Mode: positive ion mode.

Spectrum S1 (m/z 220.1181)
72.0447 8 = C3H6NO+; 85.0649 8 = C5H9O+; 90.0550 100 = C3H8NO2+; 90.9767 39; 116.0345 17 = C4H6NO3+ from *C(=O)NCCC(=O)O; 124.0760 11 = C7H10NO+ loss of C2H8O4; 176.1185 8; 184.0973 23 = C9H14NO3+ loss of 2 H2O; 202.1080 31 = C9H16NO4+ loss of H2O; 220.1180 34 = precursor
Annotation: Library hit: pantothenic acid; C9H17NO5; [M+H]+; CC(C)(CO)C(O)C(=O)NCCC(=O)O. Class: Organic oxygen compounds > Organooxygen compounds. Eluted at 0.6 min.

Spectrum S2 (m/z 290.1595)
60.0812 23 = C3H10N+; 85.0286 82 = C4H5O2+; 101.0598 13 = C5H9O2+; 111.0443 41 = C6H7O2+; 129.0549 28 = C6H9O3+; 147.0655 17 = C6H11O4+; 213.0761 26 = C10H13O5+ loss of C3H11NO; 222.0440 21; 231.0865 15 = C10H15O6+ loss of C3H9N; 290.1600 100 = precursor
Annotation: acylcarnitine; CAR 6:1;O2; C13H23NO6; [M+H]+. Only the carbons, unsaturation and extra oxygens of the chain are known. Eluted at 0.6 min.

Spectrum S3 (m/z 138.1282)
56.9653 13; 74.0967 1 = C4H12N+ loss of C5H4; 93.0700 4 = C7H9+ loss of C2H7N; 95.0255 1; 96.0808 2 = C6H10N+ loss of C3H6; 104.0308 3; 121.0400 1; 121.1015 25 = C9H13+ loss of NH3; 122.1048 2; 138.1282 100 = precursor
Annotation: Ion formula C9H16N+; adduct and structure open. Estimated probability 0.95. Eluted at 0.6 min.

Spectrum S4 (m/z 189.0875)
56.0500 17 = C3H6N+; 58.0656 9 = C3H8N+; 70.0655 5 = C4H8N+; 84.9598 9; 102.0551 100 = C4H8NO2+ loss of C3H5NO2; 103.0584 6; 143.0819 7 = C6H11N2O2+ loss of CH2O2; 189.0875 18 = precursor
Annotation: Ion formula C7H13N2O4+; adduct and structure open. Likely class: Carboxylic acids and derivatives. Possibly formed in the source. Estimated probability 1.00. Eluted at 0.6 min.

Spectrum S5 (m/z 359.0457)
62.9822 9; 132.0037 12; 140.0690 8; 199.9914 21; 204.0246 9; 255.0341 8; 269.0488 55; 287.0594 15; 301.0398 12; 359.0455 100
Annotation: Unassigned. Eluted at 0.7 min.

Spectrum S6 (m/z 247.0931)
102.0551 14 = C4H8NO2+; 107.0494 26 = C7H7O+; 114.0553 19 = C5H8NO2+; 132.0660 68 = C5H10NO3+; 135.0445 16 = C8H7O2+; 153.0548 14 = C8H9O3+ loss of CH6N2O3; 160.0606 100 = C6H10NO4+ loss of C3H5NO2; 171.0655 17 = C8H11O4+ loss of CH4N2O2; 231.0685 32; 247.0928 14 = precursor
Annotation: Ion formula C9H15N2O6+; adduct and structure open. Likely class: Carboxylic acids and derivatives. Estimated probability 0.98. Eluted at 0.8 min.
Candidates, with the chance of each: 8% O=C(O)CN(CO)CCN(CC(=O)O)CC(=O)O as [M+H-H2O]+; 4% C=[N+](CCN(CC(=O)O)CC(=O)O)CC(=O)O as [M]+; 88% none of these

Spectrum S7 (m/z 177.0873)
56.0500 25 = C3H6N+; 102.0551 100 = C4H8NO2+ loss of C2H5NO2; 103.0584 5; 119.0495 8; 131.0819 7 = C5H11N2O2+ loss of CH2O2; 149.0126 5; 177.0873 11 = precursor
Annotation: C6H13N2O4+; most likely C6H12N2O4 as [M+H]+. No structure assigned. Likely class: Carboxylic acids and derivatives. Estimated probability 0.99. Eluted at 0.8 min.
Candidates for C6H12N2O4 [M+H]+, with the chance of each: 55% Ethylenediaminediacetic acid, O=C(O)CNCCNCC(=O)O; 11% 2-[2-aminoethyl(carboxymethyl)amino]acetic acid, NCCN(CC(=O)O)CC(=O)O; 34% none of these

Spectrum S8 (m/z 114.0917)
69.0702 23 = C5H9+ loss of CH3NO; 71.0294 24; 72.9374 17; 73.0651 11 = C4H9O+ loss of C2H3N; 80.0346 7; 86.0602 9 = C4H8NO+ loss of C2H4; 90.9478 7; 96.0809 6 = C6H10N+ loss of H2O; 97.0649 41 = C6H9O+ loss of NH3; 114.0917 100 = precursor
Annotation: Ion formula C6H12NO+; adduct and structure open. Estimated probability 1.00. Eluted at 0.9 min.
Candidates, with the chance of each: 24% Caprolactam, OC1=NCCCCC1 as [M+H]+; 10% Aminocaproic acid, NCCCCCC(=O)O as [M+H-H2O]+; 66% none of these

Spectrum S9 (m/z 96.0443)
55.0183 4 = C3H3O+ loss of C2H3N; 55.0548 5; 56.0500 5; 56.9652 5; 68.0498 69 = C4H6N+ loss of CO; 69.0339 9 = C4H5O+ loss of HCN; 69.0451 10; 79.0545 9; 80.0133 4 = C4H2NO+ loss of CH4; 96.0444 100 = precursor
Annotation: Ion formula C5H6NO+; adduct and structure open. Estimated probability 0.99. Eluted at 1.0 min.

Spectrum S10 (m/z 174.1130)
60.0561 74; 70.0654 100 = C4H8N+; 88.0216 42; 93.0700 40 = C7H9+ loss of CH7NO3; 97.0649 54 = C6H9O+ loss of C2H7NO2; 111.0806 35 = C7H11O+ loss of CH5NO2; 116.0708 83 = C5H10NO2+ loss of C3H6O; 130.0325 43; 139.0758 95 = C8H11O2+ loss of H2O + NH3; 157.0860 69 = C8H13O3+ loss of NH3
Annotation: Ion formula C8H16NO3+; adduct and structure open. Estimated probability 0.99. Eluted at 1.0 min.

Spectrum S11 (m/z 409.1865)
146.0604 20 = C9H8NO+; 188.0711 100 = C11H10NO2+; 189.0746 10; 205.0976 31 = C11H13N2O2+
Annotation: Ion formula C22H25N4O4+; adduct and structure open. Likely class: Indoles and derivatives. Estimated probability 0.99. Eluted at 1.0 min.
Candidates for C11H12N2O2 [2M+H]+, with the chance of each: 30% Tryptophan, NC(Cc1c[nH]c2ccccc12)C(=O)O; 70% none of these

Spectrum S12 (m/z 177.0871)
56.0500 28 = C3H6N+; 58.0656 6 = C3H8N+; 88.0216 9; 91.0543 5; 102.0551 100 = C4H8NO2+ loss of C2H5NO2; 119.0495 16; 128.9510 4; 131.0819 7 = C5H11N2O2+ loss of CH2O2; 149.0124 4; 177.0873 10 = precursor
Annotation: C6H13N2O4+; most likely C6H12N2O4 as [M+H]+. No structure assigned. Likely class: Carboxylic acids and derivatives. Estimated probability 0.97. Eluted at 1.1 min.
Candidates for C6H12N2O4 [M+H]+, with the chance of each: 54% Ethylenediaminediacetic acid, O=C(O)CNCCNCC(=O)O; 11% 2-[2-aminoethyl(carboxymethyl)amino]acetic acid, NCCN(CC(=O)O)CC(=O)O; 35% none of these

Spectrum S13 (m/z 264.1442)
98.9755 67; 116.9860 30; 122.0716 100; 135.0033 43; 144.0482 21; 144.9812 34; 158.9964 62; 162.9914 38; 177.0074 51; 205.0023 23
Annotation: No confident match or formula. Eluted at 1.2 min.

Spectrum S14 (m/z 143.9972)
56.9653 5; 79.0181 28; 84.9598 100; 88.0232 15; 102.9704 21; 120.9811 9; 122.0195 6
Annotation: Unassigned. Eluted at 1.3 min.

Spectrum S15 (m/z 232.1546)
56.9653 11; 84.9598 9; 85.0285 100 = C4H5O2+; 130.0505 14 = C5H8NO3+; 132.0039 9; 169.0859 9 = C9H13O3+ loss of C2H9NO; 173.0811 12 = C8H13O4+ loss of C3H9N; 205.0754 9; 208.9556 14; 232.1546 34 = precursor
Annotation: Lipid: CAR 4:0 (C11H21NO4, [M+H]+). Eluted at 1.5 min.

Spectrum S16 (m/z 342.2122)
87.0442 11 = C4H7O2+; 89.0598 61 = C4H9O2+; 103.0391 100 = C4H7O3+; 112.0996 45; 131.0708 14 = C6H11O3+; 133.0865 39 = C6H13O3+; 140.0687 37; 175.0966 11 = C8H15O4+; 269.1604 13 = C11H25O7+ loss of C3H7NO; 297.1548 51 = C12H25O8+ loss of C2H7N
Annotation: C14H32NO8+; most likely C14H28O8 as [M+NH4]+. No structure assigned. Estimated probability 0.90. Eluted at 1.5 min.
Candidates for C14H28O8 [M+NH4]+, with the chance of each: 18% CCOC(=O)COCCOCCOCCOCCOCCO; 82% none of these

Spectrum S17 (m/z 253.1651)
59.0496 20 = C3H7O+; 80.9481 10; 89.0598 100 = C4H9O2+; 133.0863 26 = C6H13O3+; 136.0762 6; 151.0967 4 = C6H15O4+; 195.1235 10 = C8H19O5+ loss of C3H6O
Annotation: C11H25O6+; most likely C11H24O6 as [M+H]+. No structure assigned. Likely class: Organooxygen compounds. Estimated probability 0.97. Eluted at 1.6 min.
Candidates for C11H24O6 [M+H]+, with the chance of each: 11% CC(CO)OCCOCCOCCOCCO (in silico); 89% none of these

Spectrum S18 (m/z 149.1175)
59.0496 35 = C3H7O+ loss of C4H10O2; 73.0651 100 = C4H9O+ loss of C3H8O2; 74.0684 5
Annotation: C7H17O3+; most likely C7H16O3 as [M+H]+. No structure assigned. Likely class: Organooxygen compounds. Estimated probability 0.97. Eluted at 1.7 min.

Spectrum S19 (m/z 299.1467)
80.9480 2; 89.0599 11 = C4H9O2+; 115.0369 10 = C3H8NaO3+; 133.0863 4 = C6H13O3+; 195.1232 4 = C8H19O5+; 196.1269 3; 207.0996 23 = C10H16NaO3+ loss of C3H8O3; 275.2336 2; 283.1755 3; 299.1469 100 = precursor
Annotation: C13H24NaO6+; most likely C13H24O6 as [M+Na]+. No structure assigned. Estimated probability 0.92. Eluted at 1.7 min.

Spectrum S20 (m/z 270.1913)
59.0496 71 = C3H7O+; 89.0598 75 = C4H9O2+; 103.0755 100 = C5H11O2+ from *CCOCCOC; 133.0864 43 = C6H13O3+; 135.0031 9; 147.1021 33 = C7H15O3+ from *CCOCCOCCOC; 177.1122 7 = C8H17O4+ loss of C3H11NO2; 253.1648 62 = C11H25O6+ loss of NH3; 254.1683 9
Annotation: C11H24O6, seen as [M+NH4]+; assigned to 2,5,8,11,14-Pentaoxahexadecan-16-ol, COCCOCCOCCOCCOCCO. Likely class: Organooxygen compounds. Estimated probability 0.92. Eluted at 1.7 min.
Candidates for C11H24O6 [M+NH4]+, with the chance of each: 92% 2,5,8,11,14-Pentaoxahexadecan-16-ol, COCCOCCOCCOCCOCCO; 8% none of these

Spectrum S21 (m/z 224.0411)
59.0497 12 = C3H7O+; 61.0111 23 = C2H5S+; 88.0217 46 = C3H6NS+; 104.9925 13; 113.9640 34 = C3NO2S+; 134.0275 100 = C4H8NO2S+ loss of C3H6OS; 141.9589 40; 155.9750 16; 159.9693 35; 200.9732 15
Annotation: C7H14NO3S2+; most likely C7H13NO3S2 as [M+H]+. No structure assigned. Likely class: Carboxylic acids and derivatives. Estimated probability 0.95. Eluted at 1.7 min.
Candidates for C7H13NO3S2 [M+H]+, with the chance of each: 41% 2-acetamido-3-(methylsulfanylmethylsulfanyl)propanoic acid, CSCSCC(NC(C)=O)C(=O)O; 4% 2-acetamido-4-(methyldisulfanyl)butanoic acid, CSSCCC(NC(C)=O)C(=O)O; 55% none of these

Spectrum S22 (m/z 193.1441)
57.0340 7 = C3H5O+; 58.0656 10; 59.0496 100 = C3H7O+; 135.0445 34
Annotation: C9H21O4+; most likely C9H20O4 as [M+H]+. No structure assigned. Likely class: Organooxygen compounds. Estimated probability 0.99. Eluted at 1.7 min.
Candidates for C9H20O4 [M+H]+, with the chance of each: 18% 2-[2-(2-hydroxypropoxy)propoxy]propan-1-ol, CC(O)COC(C)COC(C)CO; 18% 3-[3-(3-hydroxypropoxy)propoxy]propan-1-ol, OCCCOCCCOCCCO; 5% 1-[2-(2-hydroxypropoxy)propoxy]propan-2-ol, CC(O)COCC(C)OCC(C)O; 59% none of these

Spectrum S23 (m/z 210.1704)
57.0340 8 = C3H5O+; 59.0496 100 = C3H7O+; 80.9481 16; 88.9527 9; 117.0913 24 = C6H13O2+ loss of C3H11NO2; 151.0394 6; 151.0757 5; 192.1029 5; 193.1342 13; 193.1442 9 = C9H21O4+ loss of NH3
Annotation: C9H24NO4+; most likely C9H20O4 as [M+NH4]+. No structure assigned. Likely class: Organooxygen compounds. Estimated probability 0.96. Eluted at 1.7 min.
Candidates for C9H20O4 [M+NH4]+, with the chance of each: 23% 2-[2-(2-hydroxypropoxy)propoxy]propan-1-ol, CC(O)COC(C)COC(C)CO; 9% 3-[3-(3-hydroxypropoxy)propoxy]propan-1-ol, OCCCOCCCOCCCO; 3% 1-[2-(2-hydroxypropoxy)propoxy]propan-2-ol, CC(O)COCC(C)OCC(C)O; 65% none of these

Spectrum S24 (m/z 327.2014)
89.0598 100 = C4H9O2+ from *CCOCCO; 99.0441 16 = C5H7O2+; 133.0864 54 = C6H13O3+ from *CCOCCOCCO; 177.1126 9 = C8H17O4+ from *CCOCCOCCOCCO; 327.2010 5 = precursor
Annotation: C14H30O8, seen as [M+H]+; assigned to heptaethylene glycol, OCCOCCOCCOCCOCCOCCOCCO. Likely class: Organooxygen compounds. Estimated probability 0.96. Eluted at 1.8 min.
Candidates for C14H30O8 [M+H]+, with the chance of each: 96% heptaethylene glycol, OCCOCCOCCOCCOCCOCCOCCO; 4% none of these

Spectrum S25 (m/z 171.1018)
72.0447 19; 88.9527 20; 89.0710 30; 93.0700 40 = C7H9+ loss of C2H6O3; 97.0649 100 = C6H9O+ loss of C3H6O2; 107.0857 30 = C8H11+ loss of CH2O2 + H2O; 111.0807 34 = C7H11O+ loss of C2H4O2; 135.0809 45 = C9H11O+ loss of 2 H2O; 139.0759 21 = C8H11O2+ loss of CH4O; 153.0912 34 = C9H13O2+ loss of H2O
Annotation: Ion formula C9H15O3+; adduct and structure open. Estimated probability 1.00. Eluted at 1.8 min.

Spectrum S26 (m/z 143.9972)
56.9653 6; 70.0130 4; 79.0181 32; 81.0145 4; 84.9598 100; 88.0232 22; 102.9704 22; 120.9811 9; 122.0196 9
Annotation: Not annotated. Eluted at 1.8 min.

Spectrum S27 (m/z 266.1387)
85.0285 100 = C4H5O2+ acylcarnitine marker; 105.0338 5 = C7H5O+ benzoyl; 207.0657 18 = C11H11O4+ from *CC(CC(=O)O)OC(=O)c1ccccc1; 266.1385 40 = precursor
Annotation: Level 2: Benzoyl-carnitine | C14H20NO4 | [M]+ | C[N+](C)(C)CC(CC(=O)O)OC(=O)c1ccccc1. Class: Benzene and substituted derivatives. Eluted at 1.9 min.

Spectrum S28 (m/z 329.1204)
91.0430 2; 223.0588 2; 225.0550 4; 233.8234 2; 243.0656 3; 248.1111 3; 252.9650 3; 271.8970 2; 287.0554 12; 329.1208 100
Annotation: Unassigned. Eluted at 1.9 min.

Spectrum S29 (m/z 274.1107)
70.0654 25 = C4H8N+; 91.0543 29 = C7H7+; 104.0530 25 = C4H10NS+; 105.0701 40 = C8H9+; 116.0709 100 = C5H10NO2+; 133.0653 25 = C9H9O+; 151.0757 33 = C9H11O2+; 179.0707 26 = C10H11O3+ loss of C2H9NOS; 197.0815 25 = C10H13O4+ loss of C2H7NS; 257.0842 18 = C12H17O4S+ loss of NH3
Annotation: Tentative composition C12H20NO4S+. Estimated probability 0.73. Eluted at 1.9 min.

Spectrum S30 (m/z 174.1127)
86.0966 100 = C5H12N+ loss of C3H4O3; 87.0999 5; 128.1074 23 = C7H14NO+ loss of CH2O2; 132.1024 29 = C6H14NO2+ loss of C2H2O
Annotation: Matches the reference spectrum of N-acetyl-l-leucine. Formula C8H15NO3, ion [M+H]+, structure CC(=O)NC(CC(C)C)C(=O)O. Could also be N-Acetyl-D-allo-isoleucine (CCC(C)C(N=C(C)O)C(=O)O). (Carboxylic acids and derivatives). Eluted at 2.0 min.

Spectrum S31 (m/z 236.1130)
57.0340 10 = C3H5O+; 59.0496 44 = C3H7O+; 90.9767 4; 103.0755 7 = C5H11O2+; 117.0913 6 = C6H13O2+; 159.0653 100 = C7H11O4+ loss of C2H7NO2; 160.0685 6; 172.9780 5; 196.0956 5; 219.1357 5
Annotation: C9H18NO6+; most likely C9H14O6 as [M+NH4]+. No structure assigned. Estimated probability 0.97. Eluted at 2.0 min.
Candidates for C9H14O6 [M+NH4]+, with the chance of each: 24% 1,1-diacetyloxypropan-2-yl acetate, CC(=O)OC(C)C(OC(C)=O)OC(C)=O; 21% triacetin, CC(=O)OCC(COC(C)=O)OC(C)=O; 5% 3,3-diacetyloxypropyl acetate, CC(=O)OCCC(OC(C)=O)OC(C)=O; 50% none of these

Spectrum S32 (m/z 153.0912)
79.0544 14 = C6H7+ loss of C3H6O2; 93.0700 24 = C7H9+ loss of C2H4O2; 107.0858 15 = C8H11+ loss of CH2O2; 111.0443 37 = C6H7O2+ loss of C3H6; 111.0807 12 = C7H11O+ loss of C2H2O; 113.9639 13; 125.0601 20 = C7H9O2+ loss of C2H4; 126.0917 10; 135.0809 93 = C9H11O+ loss of H2O; 153.0912 100 = precursor
Annotation: Ion formula C9H13O2+; adduct and structure open. Estimated probability 0.99. Eluted at 2.0 min.

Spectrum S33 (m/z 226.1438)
76.0396 37 = C2H6NO2+; 81.0700 13 = C6H9+; 84.9599 12; 90.9767 13; 109.1014 100 = C8H13+; 123.1171 31 = C9H15+; 161.9696 10; 162.0074 17; 180.1387 14 = C11H18NO+ loss of CH2O2; 226.1439 16 = precursor
Annotation: C12H20NO3+; most likely C12H19NO3 as [M+H]+. No structure assigned. Likely class: Carboxylic acids and derivatives. Estimated probability 0.73. Eluted at 2.0 min.

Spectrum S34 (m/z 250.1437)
87.0442 23 = C4H7O2+; 88.0394 27 = C3H6NO2+; 94.0652 18 = C6H8N+; 101.0599 45 = C5H9O2+; 146.0604 52 = C9H8NO+; 158.0451 20; 174.0553 36; 176.0713 37 = C10H10NO2+ loss of C4H10O; 204.1388 100 = C13H18NO+ loss of CH2O2; 250.1438 83 = precursor
Annotation: Ion formula C14H20NO3+; adduct and structure open. Estimated probability 1.00. Eluted at 2.1 min.

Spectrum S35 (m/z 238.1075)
105.0371 6; 149.0236 100 = C8H5O3+ loss of C4H11NO; 150.0269 9; 176.0710 35 = C10H10NO2+ loss of C2H6O2; 177.0742 4; 193.0502 8 = C10H9O4+ loss of C2H7N; 220.0969 14 = C12H14NO3+ loss of H2O
Annotation: C12H16NO4+; most likely C12H15NO4 as [M+H]+. No structure assigned. Likely class: Benzene and substituted derivatives. Estimated probability 0.98. Eluted at 2.1 min.
Candidates for C12H15NO4 [M+H]+, with the chance of each: 20% CN(C)C(=O)c1ccccc1C(=O)OCCO (in silico); 80% none of these

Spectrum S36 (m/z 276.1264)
93.0700 27 = C7H9+; 117.0701 15 = C9H9+; 121.0651 27 = C8H9O+; 135.0808 88 = C9H11O+; 153.0912 16 = C9H13O2+; 163.0755 100 = C10H11O2+; 181.0863 83 = C10H13O3+ loss of C2H9NOS; 199.0972 47 = C10H15O4+ loss of C2H7NS; 259.0999 61 = C12H19O4S+ loss of NH3; 276.1267 17 = precursor
Annotation: C12H22NO4S+; most likely C12H18O4S as [M+NH4]+. No structure assigned. Estimated probability 0.93. Eluted at 2.1 min.

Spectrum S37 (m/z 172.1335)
67.0546 54 = C5H7+; 81.0700 10 = C6H9+ loss of C3H9NO2; 95.0856 12 = C7H11+ loss of C2H7NO2; 109.1014 100 = C8H13+ loss of CH5NO2; 110.1048 8; 130.9669 10; 148.9772 30; 149.9405 17; 150.0144 19; 155.1069 13 = C9H15O2+ loss of NH3
Annotation: C9H18NO2+; most likely C9H14O2 as [M+NH4]+. No structure assigned. Estimated probability 0.93. Eluted at 2.1 min.

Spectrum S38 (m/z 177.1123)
56.0500 11; 58.0656 9; 87.0441 100 = C4H7O2+ loss of C4H10O2; 88.0215 7; 88.0474 5; 91.0542 6 = C7H7+ loss of CH10O4; 102.0550 37; 115.0757 10 = C6H11O2+ loss of C2H6O2; 119.0494 19; 160.0758 5
Annotation: C8H17O4+; most likely C8H16O4 as [M+H]+. No structure assigned. Estimated probability 0.92. Eluted at 2.1 min.
Candidates for C8H16O4 [M+H]+, with the chance of each: 14% 2-(2-ethoxyethoxy)ethyl acetate, CCOCCOCCOC(C)=O; 86% none of these

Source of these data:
Organism: Mus musculus
Instrument: Q Exactive
Sample: time: 10 weeks; material: blood plasma
Study: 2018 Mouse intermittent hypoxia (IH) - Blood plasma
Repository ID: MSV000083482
